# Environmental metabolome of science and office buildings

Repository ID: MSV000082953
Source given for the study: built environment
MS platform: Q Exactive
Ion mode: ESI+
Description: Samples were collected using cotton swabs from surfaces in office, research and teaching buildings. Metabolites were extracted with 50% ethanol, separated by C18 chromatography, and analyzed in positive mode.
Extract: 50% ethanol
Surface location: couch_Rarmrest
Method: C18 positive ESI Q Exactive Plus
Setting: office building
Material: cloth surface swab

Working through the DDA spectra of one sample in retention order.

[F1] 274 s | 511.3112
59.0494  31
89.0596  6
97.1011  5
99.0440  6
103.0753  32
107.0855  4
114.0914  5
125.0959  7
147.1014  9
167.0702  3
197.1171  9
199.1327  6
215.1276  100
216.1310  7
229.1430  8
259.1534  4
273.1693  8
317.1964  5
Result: Ion C24H47O11+, likely [M+H]+ of C24H46O11; structure open.
Chance of each structure for C24H46O11 [M+H]+: 0.12 COCCOCCOCCOC(=O)CCCCCCCC(=O)OCCOCCOCCOCCO (in silico); 0.88 not listed
Peak assignments: 59.0494 = C3H7O+; 89.0596 = C4H9O2+; 97.1011 = C7H13+; 99.0440 = C5H7O2+; 103.0753 = C5H11O2+; 125.0959 = C8H13O+; 147.1014 = C7H15O3+; 197.1171 = C11H17O3+; 199.1327 = C11H19O3+; 215.1276 = C11H19O4+; 229.1430 = C12H21O4+; 259.1534 = C13H23O5+; 273.1693 = C14H25O5+; 317.1964 = C16H29O6+

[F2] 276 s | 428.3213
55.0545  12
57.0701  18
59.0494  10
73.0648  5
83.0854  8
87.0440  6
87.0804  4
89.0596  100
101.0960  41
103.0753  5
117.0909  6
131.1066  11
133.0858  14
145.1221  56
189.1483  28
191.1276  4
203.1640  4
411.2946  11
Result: Ion C20H46NO8+, likely [M+NH4]+ of C20H42O8; structure open. Class: Organooxygen compounds.
Peak assignments: 55.0545 = C4H7+; 57.0701 = C4H9+; 59.0494 = C3H7O+; 73.0648 = C4H9O+; 83.0854 = C6H11+; 87.0440 = C4H7O2+; 87.0804 = C5H11O+; 89.0596 = C4H9O2+; 101.0960 = C6H13O+; 103.0753 = C5H11O2+; 117.0909 = C6H13O2+; 131.1066 = C7H15O2+; 133.0858 = C6H13O3+; 145.1221 = C8H17O2+; 189.1483 = C10H21O3+; 411.2946 = C20H43O8+ (loss of NH3)

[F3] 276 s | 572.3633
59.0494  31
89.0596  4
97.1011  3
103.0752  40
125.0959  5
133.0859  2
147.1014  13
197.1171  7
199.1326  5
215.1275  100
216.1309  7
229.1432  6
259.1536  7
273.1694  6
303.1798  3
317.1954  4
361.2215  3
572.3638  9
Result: Ion C26H54NO12+, likely [M+NH4]+ of C26H50O12; structure open.
Peak assignments: 59.0494 = C3H7O+; 103.0752 = C5H11O2+; 125.0959 = C8H13O+; 147.1014 = C7H15O3+; 197.1171 = C11H17O3+; 199.1326 = C11H19O3+; 215.1275 = C11H19O4+; 229.1432 = C12H21O4+; 259.1536 = C13H23O5+; 273.1694 = C14H25O5+; 572.3638 = C26H54NO12+ precursor

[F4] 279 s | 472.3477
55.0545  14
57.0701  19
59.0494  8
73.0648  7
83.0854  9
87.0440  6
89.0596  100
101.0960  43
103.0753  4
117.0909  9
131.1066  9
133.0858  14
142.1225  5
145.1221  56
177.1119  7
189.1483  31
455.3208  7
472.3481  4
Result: Ion C22H50NO9+, likely [M+NH4]+ of C22H46O9; structure open. Class: Organooxygen compounds.
Peak assignments: 55.0545 = C4H7+; 57.0701 = C4H9+; 59.0494 = C3H7O+; 73.0648 = C4H9O+; 83.0854 = C6H11+; 87.0440 = C4H7O2+; 89.0596 = C4H9O2+; 101.0960 = C6H13O+; 103.0753 = C5H11O2+; 117.0909 = C6H13O2+; 131.1066 = C7H15O2+; 133.0858 = C6H13O3+; 145.1221 = C8H17O2+; 177.1119 = C8H17O4+; 189.1483 = C10H21O3+; 455.3208 = C22H47O9+ (loss of NH3); 472.3481 = C22H50NO9+ precursor

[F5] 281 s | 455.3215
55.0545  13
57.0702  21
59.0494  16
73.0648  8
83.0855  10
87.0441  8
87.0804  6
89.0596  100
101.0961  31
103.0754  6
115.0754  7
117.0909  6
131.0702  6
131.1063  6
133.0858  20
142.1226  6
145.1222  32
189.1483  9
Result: Composition C22H47O9+; not identified further. Class: Organooxygen compounds.
Peak assignments: 55.0545 = C4H7+; 57.0702 = C4H9+; 59.0494 = C3H7O+; 73.0648 = C4H9O+; 83.0855 = C6H11+; 87.0441 = C4H7O2+; 87.0804 = C5H11O+; 89.0596 = C4H9O2+; 101.0961 = C6H13O+; 103.0754 = C5H11O2+; 115.0754 = C6H11O2+; 117.0909 = C6H13O2+; 131.0702 = C6H11O3+; 131.1063 = C7H15O2+; 133.0858 = C6H13O3+; 145.1222 = C8H17O2+; 189.1483 = C10H21O3+

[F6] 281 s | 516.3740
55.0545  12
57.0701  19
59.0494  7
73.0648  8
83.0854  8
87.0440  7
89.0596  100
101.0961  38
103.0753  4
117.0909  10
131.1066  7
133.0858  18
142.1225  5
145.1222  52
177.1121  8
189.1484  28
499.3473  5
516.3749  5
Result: Ion C24H54NO10+, likely [M+NH4]+ of C24H50O10; structure open. Class: Organooxygen compounds.
Chance of each structure for C24H50O10 [M+NH4]+: 0.22 CCCCOCCOCCOCCOCCOCCOCCOCCOCCOCCOCC; 0.78 not listed
Peak assignments: 55.0545 = C4H7+; 57.0701 = C4H9+; 59.0494 = C3H7O+; 73.0648 = C4H9O+; 83.0854 = C6H11+; 87.0440 = C4H7O2+; 89.0596 = C4H9O2+; 101.0961 = C6H13O+; 103.0753 = C5H11O2+; 117.0909 = C6H13O2+; 131.1066 = C7H15O2+; 133.0858 = C6H13O3+; 145.1222 = C8H17O2+; 177.1121 = C8H17O4+; 189.1484 = C10H21O3+; 499.3473 = C24H51O10+ (loss of NH3); 516.3749 = C24H54NO10+ precursor

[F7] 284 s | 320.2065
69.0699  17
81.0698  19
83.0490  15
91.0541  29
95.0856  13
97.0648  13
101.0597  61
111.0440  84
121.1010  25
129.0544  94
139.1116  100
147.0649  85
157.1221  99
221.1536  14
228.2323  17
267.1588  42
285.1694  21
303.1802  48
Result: Composition C15H30NO6+; not identified further.
Peak assignments: 69.0699 = C5H9+; 81.0698 = C6H9+; 83.0490 = C5H7O+; 91.0541 = C7H7+; 95.0856 = C7H11+; 97.0648 = C6H9O+; 101.0597 = C5H9O2+; 111.0440 = C6H7O2+; 121.1010 = C9H13+; 129.0544 = C6H9O3+; 139.1116 = C9H15O+; 147.0649 = C6H11O4+; 157.1221 = C9H17O2+; 221.1536 = C14H21O2+ (loss of CH9NO4); 267.1588 = C15H23O4+ (loss of 2 H2O + NH3); 285.1694 = C15H25O5+ (loss of H2O + NH3); 303.1802 = C15H27O6+ (loss of NH3)

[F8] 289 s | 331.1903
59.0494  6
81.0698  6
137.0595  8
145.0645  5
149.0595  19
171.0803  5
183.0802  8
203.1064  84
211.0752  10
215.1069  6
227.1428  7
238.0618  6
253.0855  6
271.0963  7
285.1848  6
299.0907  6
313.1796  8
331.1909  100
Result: Composition C20H27O4+; not identified further.
Peak assignments: 59.0494 = C3H7O+; 81.0698 = C6H9+; 137.0595 = C8H9O2+; 145.0645 = C10H9O+; 149.0595 = C9H9O2+; 171.0803 = C12H11O+; 183.0802 = C13H11O+; 203.1064 = C13H15O2+; 215.1069 = C14H15O2+; 227.1428 = C16H19O+; 285.1848 = C19H25O2+ (loss of CH2O2); 313.1796 = C20H25O3+ (loss of H2O); 331.1909 = C20H27O4+ precursor

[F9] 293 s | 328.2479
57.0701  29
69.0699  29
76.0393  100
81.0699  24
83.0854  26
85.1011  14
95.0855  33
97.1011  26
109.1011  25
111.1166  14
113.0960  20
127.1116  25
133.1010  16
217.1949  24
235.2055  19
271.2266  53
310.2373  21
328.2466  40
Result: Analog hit: 3-hydroxyhexadecanoyl glycine | CCCCCCCCCCCCCC(O)CC(=O)NCC(=O)O | [M+H-H2O]+ | delta +15.9949 | +O. (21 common, 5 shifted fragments) That gives C18H34NO4+. The formula is firmer than the structure.
Peak assignments: 57.0701 = C4H9+; 69.0699 = C5H9+; 76.0393 = C2H6NO2+; 81.0699 = C6H9+; 83.0854 = C6H11+; 85.1011 = C6H13+; 95.0855 = C7H11+; 97.1011 = C7H13+; 109.1011 = C8H13+; 111.1166 = C8H15+; 113.0960 = C7H13O+; 127.1116 = C8H15O+; 235.2055 = C16H27O+ (loss of C2H7NO3); 310.2373 = C18H32NO3+ (loss of H2O); 328.2466 = C18H34NO4+ precursor

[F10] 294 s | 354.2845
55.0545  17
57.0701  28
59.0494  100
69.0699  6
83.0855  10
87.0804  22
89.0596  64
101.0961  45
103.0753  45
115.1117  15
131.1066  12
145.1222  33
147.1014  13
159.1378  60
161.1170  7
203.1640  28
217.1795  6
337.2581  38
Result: Ion C17H40NO6+, likely [M+NH4]+ of C17H36O6; structure open.
Peak assignments: 55.0545 = C4H7+; 57.0701 = C4H9+; 59.0494 = C3H7O+; 69.0699 = C5H9+; 83.0855 = C6H11+; 87.0804 = C5H11O+; 89.0596 = C4H9O2+; 101.0961 = C6H13O+; 103.0753 = C5H11O2+; 115.1117 = C7H15O+; 131.1066 = C7H15O2+; 145.1222 = C8H17O2+; 147.1014 = C7H15O3+; 159.1378 = C9H19O2+; 161.1170 = C8H17O3+; 337.2581 = C17H37O6+ (loss of NH3)

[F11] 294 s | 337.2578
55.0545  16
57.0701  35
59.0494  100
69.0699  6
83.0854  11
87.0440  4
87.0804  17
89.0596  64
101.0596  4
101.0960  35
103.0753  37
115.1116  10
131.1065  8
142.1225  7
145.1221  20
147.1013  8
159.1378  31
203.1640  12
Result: Ion C17H37O6+, likely [M+H]+ of C17H36O6; structure open. Class: Organooxygen compounds.
Peak assignments: 55.0545 = C4H7+; 57.0701 = C4H9+; 59.0494 = C3H7O+; 69.0699 = C5H9+; 83.0854 = C6H11+; 87.0440 = C4H7O2+; 87.0804 = C5H11O+; 89.0596 = C4H9O2+; 101.0596 = C5H9O2+; 101.0960 = C6H13O+; 103.0753 = C5H11O2+; 115.1116 = C7H15O+; 131.1065 = C7H15O2+; 145.1221 = C8H17O2+; 147.1013 = C7H15O3+; 159.1378 = C9H19O2+; 203.1640 = C11H23O3+

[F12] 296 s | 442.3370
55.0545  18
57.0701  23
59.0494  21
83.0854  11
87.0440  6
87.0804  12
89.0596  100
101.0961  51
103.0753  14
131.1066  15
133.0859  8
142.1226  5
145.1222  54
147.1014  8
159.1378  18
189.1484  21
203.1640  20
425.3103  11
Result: Ion C21H48NO8+, likely [M+NH4]+ of C21H44O8; structure open. Class: Organooxygen compounds.
Chance of each structure for C21H44O8 [M+NH4]+: 0.07 CCCCOCCOCCOCCOCCOCCOCCOCCOCCC (in silico); 0.05 CCCCOCCOCCOCCOCCOCCOCCOCCOC(C)C; 0.88 not listed
Peak assignments: 55.0545 = C4H7+; 57.0701 = C4H9+; 59.0494 = C3H7O+; 83.0854 = C6H11+; 87.0440 = C4H7O2+; 87.0804 = C5H11O+; 89.0596 = C4H9O2+; 101.0961 = C6H13O+; 103.0753 = C5H11O2+; 131.1066 = C7H15O2+; 133.0859 = C6H13O3+; 145.1222 = C8H17O2+; 147.1014 = C7H15O3+; 159.1378 = C9H19O2+; 189.1484 = C10H21O3+; 203.1640 = C11H23O3+; 425.3103 = C21H45O8+ (loss of NH3)

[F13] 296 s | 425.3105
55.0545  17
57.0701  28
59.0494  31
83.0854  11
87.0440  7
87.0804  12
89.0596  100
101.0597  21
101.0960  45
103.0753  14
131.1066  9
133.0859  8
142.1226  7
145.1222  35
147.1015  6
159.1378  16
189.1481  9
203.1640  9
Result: Ion C21H45O8+, likely [M+H]+ of C21H44O8; structure open. Class: Organooxygen compounds.
Peak assignments: 55.0545 = C4H7+; 57.0701 = C4H9+; 59.0494 = C3H7O+; 83.0854 = C6H11+; 87.0440 = C4H7O2+; 87.0804 = C5H11O+; 89.0596 = C4H9O2+; 101.0597 = C5H9O2+; 101.0960 = C6H13O+; 103.0753 = C5H11O2+; 131.1066 = C7H15O2+; 133.0859 = C6H13O3+; 145.1222 = C8H17O2+; 147.1015 = C7H15O3+; 159.1378 = C9H19O2+; 189.1481 = C10H21O3+; 203.1640 = C11H23O3+

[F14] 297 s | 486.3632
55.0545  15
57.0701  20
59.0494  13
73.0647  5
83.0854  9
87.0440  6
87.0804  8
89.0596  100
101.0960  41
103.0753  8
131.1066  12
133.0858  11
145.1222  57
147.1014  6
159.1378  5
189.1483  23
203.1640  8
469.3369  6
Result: Ion C23H52NO9+, likely [M+NH4]+ of C23H48O9; structure open. Class: Organooxygen compounds.
Chance of each structure for C23H48O9 [M+NH4]+: 0.11 CCCCOCCOCCOCCOCCOCCOCCOCCOCCOC(C)C; 0.06 CCCCOCCOCCOCCOCCOCC(O)COCCOCCOCCCC; 0.03 CCCCOCCOCCOCCOCCOCCOCCOCCOCCOCCC (in silico); 0.80 not listed
Peak assignments: 55.0545 = C4H7+; 57.0701 = C4H9+; 59.0494 = C3H7O+; 73.0647 = C4H9O+; 83.0854 = C6H11+; 87.0440 = C4H7O2+; 87.0804 = C5H11O+; 89.0596 = C4H9O2+; 101.0960 = C6H13O+; 103.0753 = C5H11O2+; 131.1066 = C7H15O2+; 133.0858 = C6H13O3+; 145.1222 = C8H17O2+; 147.1014 = C7H15O3+; 159.1378 = C9H19O2+; 189.1483 = C10H21O3+; 203.1640 = C11H23O3+; 469.3369 = C23H49O9+ (loss of NH3)

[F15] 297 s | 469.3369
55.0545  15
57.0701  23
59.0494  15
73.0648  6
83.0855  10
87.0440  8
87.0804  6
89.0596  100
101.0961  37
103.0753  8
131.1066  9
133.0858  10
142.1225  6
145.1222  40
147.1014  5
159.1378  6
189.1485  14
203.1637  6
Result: Composition C23H49O9+; not identified further. This ion alone may not settle the call.
Peak assignments: 55.0545 = C4H7+; 57.0701 = C4H9+; 59.0494 = C3H7O+; 73.0648 = C4H9O+; 83.0855 = C6H11+; 87.0440 = C4H7O2+; 87.0804 = C5H11O+; 89.0596 = C4H9O2+; 101.0961 = C6H13O+; 103.0753 = C5H11O2+; 131.1066 = C7H15O2+; 133.0858 = C6H13O3+; 145.1222 = C8H17O2+; 147.1014 = C7H15O3+; 159.1378 = C9H19O2+; 189.1485 = C10H21O3+; 203.1637 = C11H23O3+

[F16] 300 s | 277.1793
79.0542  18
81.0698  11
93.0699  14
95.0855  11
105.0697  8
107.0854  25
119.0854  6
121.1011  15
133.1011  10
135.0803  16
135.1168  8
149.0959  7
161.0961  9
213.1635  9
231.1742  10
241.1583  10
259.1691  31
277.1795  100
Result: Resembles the [M+H-2H2O]+ spectrum of FA 18:2;O3 (m/z 293.2111); the precursor differs by -CH4. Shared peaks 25, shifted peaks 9. That gives C17H25O3+. The formula is firmer than the structure.
Peak assignments: 79.0542 = C6H7+; 81.0698 = C6H9+; 93.0699 = C7H9+; 95.0855 = C7H11+; 105.0697 = C8H9+; 107.0854 = C8H11+; 119.0854 = C9H11+; 121.1011 = C9H13+; 133.1011 = C10H13+; 135.0803 = C9H11O+; 135.1168 = C10H15+; 149.0959 = C10H13O+; 213.1635 = C16H21+ (loss of CH2O2 + H2O); 231.1742 = C16H23O+ (loss of CH2O2); 241.1583 = C17H21O+ (loss of 2 H2O); 259.1691 = C17H23O2+ (loss of H2O); 277.1795 = C17H25O3+ precursor

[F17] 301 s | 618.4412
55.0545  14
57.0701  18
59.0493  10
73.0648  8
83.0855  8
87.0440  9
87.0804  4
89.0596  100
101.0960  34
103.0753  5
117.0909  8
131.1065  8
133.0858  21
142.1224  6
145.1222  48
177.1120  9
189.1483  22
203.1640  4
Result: Ion C29H64NO12+, likely [M+NH4]+ of C29H60O12; structure open. Class: Organooxygen compounds.
Chance of each structure for C29H60O12 [M+NH4]+: 0.31 CCCCOCCOCCOCCOCCOCCOCCOCCOCCOCCOCCOCCOC(C)C; 0.04 CCCCOCCOCCOCCOCCOCCOCCOCCOCCOCCOCCOCCOCCC (in silico); 0.65 not listed
Peak assignments: 55.0545 = C4H7+; 57.0701 = C4H9+; 59.0493 = C3H7O+; 73.0648 = C4H9O+; 83.0855 = C6H11+; 87.0440 = C4H7O2+; 87.0804 = C5H11O+; 89.0596 = C4H9O2+; 101.0960 = C6H13O+; 103.0753 = C5H11O2+; 117.0909 = C6H13O2+; 131.1065 = C7H15O2+; 133.0858 = C6H13O3+; 145.1222 = C8H17O2+; 177.1120 = C8H17O4+; 189.1483 = C10H21O3+

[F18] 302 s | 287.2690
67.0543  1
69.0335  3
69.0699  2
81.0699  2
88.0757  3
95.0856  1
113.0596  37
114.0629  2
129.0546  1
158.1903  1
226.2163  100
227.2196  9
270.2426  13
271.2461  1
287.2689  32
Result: Ion C16H35N2O2+, likely [M+H]+ of C16H34N2O2; structure open.
Peak assignments: 113.0596 = C6H9O2+; 226.2163 = C14H28NO+ (loss of C2H7NO); 270.2426 = C16H32NO2+ (loss of NH3); 287.2689 = C16H35N2O2+ precursor

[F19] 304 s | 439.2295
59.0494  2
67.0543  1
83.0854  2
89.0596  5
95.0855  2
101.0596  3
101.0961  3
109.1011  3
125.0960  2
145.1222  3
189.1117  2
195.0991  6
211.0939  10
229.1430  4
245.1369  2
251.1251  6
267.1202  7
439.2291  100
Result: Ion C21H36NaO8+, likely [M+Na]+ of C21H36O8; structure open.
Peak assignments: 59.0494 = C3H7O+; 67.0543 = C5H7+; 83.0854 = C6H11+; 89.0596 = C4H9O2+; 95.0855 = C7H11+; 101.0596 = C5H9O2+; 101.0961 = C6H13O+; 109.1011 = C8H13+; 125.0960 = C8H13O+; 145.1222 = C8H17O2+; 189.1117 = C9H17O4+; 195.0991 = C9H16NaO3+; 211.0939 = C9H16NaO4+; 229.1430 = C12H21O4+; 251.1251 = C12H20NaO4+; 267.1202 = C12H20NaO5+; 439.2291 = C21H36NaO8+ precursor

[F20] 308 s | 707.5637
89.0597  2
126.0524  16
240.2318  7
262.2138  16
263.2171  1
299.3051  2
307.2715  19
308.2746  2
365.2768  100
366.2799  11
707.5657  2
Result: Composition C38H76N4NaO6+; not identified further. Class: Carboxylic acids and derivatives.
Peak assignments: 126.0524 = C4H9NNaO2+; 240.2318 = C15H30NO+; 262.2138 = C15H29NNaO+; 307.2715 = C17H36N2NaO+; 707.5657 = C38H76N4NaO6+ precursor
